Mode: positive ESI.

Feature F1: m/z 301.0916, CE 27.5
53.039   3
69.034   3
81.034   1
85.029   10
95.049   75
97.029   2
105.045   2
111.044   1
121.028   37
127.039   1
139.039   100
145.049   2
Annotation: Ion C13H17O8+, likely [M+H]+ of C13H16O8; structure open.
Candidates for C13H16O8 [M+H]+, with the chance of each: Benzoic acid + 1O, O-Hex, O=C(O)c1ccc(OC2OC(CO)C(O)C(O)C2O)cc1, p=0.10 | 1-(4-Hydroxybenzoyl)glucose, O=C(OC1OC(CO)C(O)C(O)C1O)c1ccc(O)cc1, p=0.09 | other, p=0.81
Peak assignments: 85.029: C4H5O2+ | 95.049: C6H7O+ | 121.028: C7H5O2+ | 139.039: C7H7O3+

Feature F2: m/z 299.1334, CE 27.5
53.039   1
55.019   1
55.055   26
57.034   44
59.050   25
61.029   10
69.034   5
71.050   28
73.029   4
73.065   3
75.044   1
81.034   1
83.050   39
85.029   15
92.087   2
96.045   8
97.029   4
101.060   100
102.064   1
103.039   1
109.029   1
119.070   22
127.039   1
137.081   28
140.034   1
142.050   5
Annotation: Ion C11H23O9+, likely [M+H]+ of C11H22O9; structure open.
Peak assignments: 55.055: C4H7+ | 57.034: C3H5O+ | 59.050: C3H7O+ | 61.029: C2H5O2+ | 69.034: C4H5O+ | 71.050: C4H7O+ | 83.050: C5H7O+ | 85.029: C4H5O2+ | 97.029: C5H5O2+ | 101.060: C5H9O2+ | 119.070: C5H11O3+ | 137.081: C5H13O4+

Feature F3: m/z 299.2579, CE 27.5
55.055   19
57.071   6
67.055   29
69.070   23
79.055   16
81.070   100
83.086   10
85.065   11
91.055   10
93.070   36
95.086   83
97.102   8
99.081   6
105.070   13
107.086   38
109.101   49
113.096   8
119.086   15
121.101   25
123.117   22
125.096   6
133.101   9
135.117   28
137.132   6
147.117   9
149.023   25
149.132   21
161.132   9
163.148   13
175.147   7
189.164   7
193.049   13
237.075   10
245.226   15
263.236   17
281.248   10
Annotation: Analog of FA 18:2;O; mass difference +2.0157, +H2. (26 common, 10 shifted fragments) So [M+H]+ of C18H34O3. Most simply two more hydrogens (a reduced form), position undetermined. Treat the relationship as a lead only. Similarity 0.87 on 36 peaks.
Peak assignments: 55.055: C4H7+ | 57.071: C4H9+ | 67.055: C5H7+ | 69.070: C5H9+ | 79.055: C6H7+ | 81.070: C6H9+ | 83.086: C6H11+ | 85.065: C5H9O+ | 91.055: C7H7+ | 93.070: C7H9+ | 95.086: C7H11+ | 97.102: C7H13+ | 99.081: C6H11O+ | 105.070: C8H9+ | 107.086: C8H11+ | 109.101: C8H13+ | 113.096: C7H13O+ | 119.086: C9H11+ | 121.101: C9H13+ | 123.117: C9H15+ | 125.096: C8H13O+ | 133.101: C10H13+ | 135.117: C10H15+ | 137.132: C10H17+ | 147.117: C11H15+ | 149.132: C11H17+ | 161.132: C12H17+ | 163.148: C12H19+ | 245.226: C18H29+ | 263.236: C18H31O+ | 281.248: C18H33O2+

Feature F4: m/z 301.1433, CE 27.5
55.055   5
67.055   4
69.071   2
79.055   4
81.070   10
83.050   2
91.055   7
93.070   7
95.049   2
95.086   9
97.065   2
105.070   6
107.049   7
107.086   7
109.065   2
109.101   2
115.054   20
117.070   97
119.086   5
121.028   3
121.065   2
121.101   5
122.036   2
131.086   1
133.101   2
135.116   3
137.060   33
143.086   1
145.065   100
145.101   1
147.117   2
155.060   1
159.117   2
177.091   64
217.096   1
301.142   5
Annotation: Ion formula C18H21O4+; adduct and structure open.
Peak assignments: 55.055: C4H7+ | 67.055: C5H7+ | 79.055: C6H7+ | 81.070: C6H9+ | 91.055: C7H7+ | 93.070: C7H9+ | 95.086: C7H11+ | 105.070: C8H9+ | 107.049: C7H7O+ | 107.086: C8H11+ | 115.054: C9H7+ | 117.070: C9H9+ | 119.086: C9H11+ | 121.101: C9H13+ | 137.060: C8H9O2+ | 145.065: C10H9O+ | 177.091: C11H13O2+ | 301.142: precursor

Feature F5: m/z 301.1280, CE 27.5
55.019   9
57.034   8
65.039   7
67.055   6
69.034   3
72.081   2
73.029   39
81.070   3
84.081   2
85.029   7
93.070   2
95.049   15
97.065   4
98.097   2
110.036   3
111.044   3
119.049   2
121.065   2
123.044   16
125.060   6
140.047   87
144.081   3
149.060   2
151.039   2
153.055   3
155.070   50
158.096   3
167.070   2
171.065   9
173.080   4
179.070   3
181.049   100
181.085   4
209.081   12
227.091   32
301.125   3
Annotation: Ion C14H21O7+, likely [M+H]+ of C14H20O7; structure open. Class: Organooxygen compounds.
Candidates for C14H20O7 [M+H]+, with the chance of each: COc1cc(C(=O)CCO)cc(OC)c1OC(CO)CO (in silico), p=0.08 | COc1cc(C(=O)CCOCC(O)CO)cc(OC)c1O (in silico), p=0.06 | other, p=0.86
Peak assignments: 55.019: C3H3O+ | 57.034: C3H5O+ | 65.039: C5H5+ | 67.055: C5H7+ | 73.029: C3H5O2+ | 85.029: C4H5O2+ | 95.049: C6H7O+ | 123.044: C7H7O2+ | 125.060: C7H9O2+ | 140.047: C7H8O3+• | 155.070: C8H11O3+ | 171.065: C8H11O4+ | 181.049: C9H9O4+ | 209.081: C11H13O4+ | 227.091: C11H15O5+ | 301.125: precursor

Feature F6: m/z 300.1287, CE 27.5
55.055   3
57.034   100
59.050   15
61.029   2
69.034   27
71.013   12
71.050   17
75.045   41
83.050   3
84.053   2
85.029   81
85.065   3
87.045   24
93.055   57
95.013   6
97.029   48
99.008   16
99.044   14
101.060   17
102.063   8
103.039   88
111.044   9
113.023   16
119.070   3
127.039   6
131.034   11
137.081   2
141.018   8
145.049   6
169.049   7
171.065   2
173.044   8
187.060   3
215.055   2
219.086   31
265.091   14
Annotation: Ion C10H22NO9+, likely [M+NH4]+ of C10H18O9; structure open.
Peak assignments: 57.034: C3H5O+ | 59.050: C3H7O+ | 69.034: C4H5O+ | 71.013: C3H3O2+ | 71.050: C4H7O+ | 75.045: C3H7O2+ | 85.029: C4H5O2+ | 87.045: C4H7O2+ | 93.055: C3H9O3+ | 95.013: C5H3O2+ | 97.029: C5H5O2+ | 99.008: C4H3O3+ | 99.044: C5H7O2+ | 101.060: C5H9O2+ | 103.039: C4H7O3+ | 111.044: C6H7O2+ | 113.023: C5H5O3+ | 127.039: C6H7O3+ | 131.034: C5H7O4+ | 141.018: C6H5O4+ | 145.049: C6H9O4+ | 169.049: C8H9O4+ | 173.044: C7H9O5+ | 219.086: C9H15O6+

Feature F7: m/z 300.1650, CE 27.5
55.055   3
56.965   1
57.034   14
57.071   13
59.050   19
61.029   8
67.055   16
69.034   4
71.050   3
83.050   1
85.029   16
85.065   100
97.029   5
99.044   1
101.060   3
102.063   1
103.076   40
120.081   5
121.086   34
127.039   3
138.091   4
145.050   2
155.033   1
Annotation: Ion C11H26NO8+, likely [M+NH4]+ of C11H22O8; structure open.
Peak assignments: 57.034: C3H5O+ | 57.071: C4H9+ | 59.050: C3H7O+ | 61.029: C2H5O2+ | 67.055: C5H7+ | 85.029: C4H5O2+ | 85.065: C5H9O+ | 97.029: C5H5O2+ | 103.076: C5H11O2+ | 121.086: C5H13O3+

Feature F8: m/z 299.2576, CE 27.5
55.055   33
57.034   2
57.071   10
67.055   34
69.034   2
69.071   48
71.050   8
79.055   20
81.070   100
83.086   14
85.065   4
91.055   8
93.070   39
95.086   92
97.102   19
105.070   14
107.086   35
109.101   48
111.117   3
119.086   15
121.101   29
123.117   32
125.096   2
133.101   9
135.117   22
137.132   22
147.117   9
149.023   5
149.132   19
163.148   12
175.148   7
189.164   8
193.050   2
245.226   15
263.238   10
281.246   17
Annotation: Ion formula C18H35O3+; adduct and structure open.
Peak assignments: 55.055: C4H7+ | 57.071: C4H9+ | 67.055: C5H7+ | 69.071: C5H9+ | 71.050: C4H7O+ | 79.055: C6H7+ | 81.070: C6H9+ | 83.086: C6H11+ | 85.065: C5H9O+ | 91.055: C7H7+ | 93.070: C7H9+ | 95.086: C7H11+ | 97.102: C7H13+ | 105.070: C8H9+ | 107.086: C8H11+ | 109.101: C8H13+ | 119.086: C9H11+ | 121.101: C9H13+ | 123.117: C9H15+ | 133.101: C10H13+ | 135.117: C10H15+ | 137.132: C10H17+ | 147.117: C11H15+ | 149.132: C11H17+ | 163.148: C12H19+ | 245.226: C18H29+ | 263.238: C18H31O+ | 281.246: C18H33O2+

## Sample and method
Study organism: Cercis glabra
Instrument: Q Exactive
Study: Reference metabolome of Cercis glabra, several tissues, redundant spectra removed
